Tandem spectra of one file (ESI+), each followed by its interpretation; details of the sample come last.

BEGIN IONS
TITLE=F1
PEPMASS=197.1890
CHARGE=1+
109.1001 999 C8H13+
97.1002 548 C7H13+
95.0840 543
123.1187 538
179.1797 424 C13H23+
197.1875 411 C13H25O+ precursor
98.1055 226
85.1021 132 C6H13+
81.0705 119 C6H9+
141.0883 106
83.0851 97 C6H11+
139.0321 89
172.0543 72
END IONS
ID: Composition C13H25O+; not identified further. Confidence 1.00. Retention time: 395 s.

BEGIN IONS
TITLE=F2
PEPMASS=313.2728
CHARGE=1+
267.2313 999 C17H31O2+
285.2445 514
313.2703 450 C19H37O3+ precursor
268.2378 278
249.2208 250 C17H29O+
281.2462 220 C18H33O2+
97.1024 194
175.1480 172
185.1558 154
169.1215 136 C10H17O2+
297.2826 134
251.2328 133
277.2968 128
165.1269 126 C11H17O+
END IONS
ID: Composition C19H37O3+; not identified further. Confidence 0.91. Retention time: 450 s.

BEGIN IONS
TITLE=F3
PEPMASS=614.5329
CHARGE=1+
596.5249 999 C36H70NO5+
597.5246 435
340.2843 268 C20H38NO3+
358.2942 222 C20H40NO4+
280.2578 194
263.2392 169
95.0842 167 C7H11+
262.2510 124 C18H32N+
612.4363 119
235.2368 118
261.2184 91
271.1817 89
285.1867 85 C19H25O2+
560.5013 85 C36H66NO3+
END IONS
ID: Composition C36H72NO6+; not identified further. Confidence 0.94. Retention time: 504 s.

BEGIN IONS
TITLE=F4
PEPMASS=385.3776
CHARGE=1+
324.3261 999 C21H42NO+
385.3773 921 C23H49N2O2+ precursor
325.3302 260
END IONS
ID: Composition C23H49N2O2+; not identified further. Confidence 0.91. Retention time: 398 s.
Structure candidates for C23H48N2O2 [M+H]+, most likely first: CC(C)CCCCCCCCCCCCCCC(=O)NCCC[N+](C)(C)[O-], p=18%; N-[2-(2-hydroxyethylamino)ethyl]nonadecanamide, CCCCCCCCCCCCCCCCCCC(=O)NCCNCCO, p=12%; N-[3-(2-hydroxyethylamino)propyl]octadecanamide, CCCCCCCCCCCCCCCCCC(=O)NCCCNCCO, p=11%; N,N-dimethyl-3-(octadecanoylamino)propan-1-amine oxide, CCCCCCCCCCCCCCCCCC(=O)NCCC[N+](C)(C)[O-], p=11%; N-[3-(1-hydroxyethylamino)propyl]octadecanamide, CCCCCCCCCCCCCCCCCC(=O)NCCCNC(C)O, p=7%; something else, p=41%

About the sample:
Organism or sample type: Homo sapiens
Instrument: maXis
Preparation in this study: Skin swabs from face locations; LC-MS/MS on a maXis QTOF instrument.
Run details: material: facial skin swab; treatment: Colgate facial cleanser; time: day 14, 88 hours after use
Study: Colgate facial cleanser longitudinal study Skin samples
Keywords: Facial cleanser, skin, temporal
Accession: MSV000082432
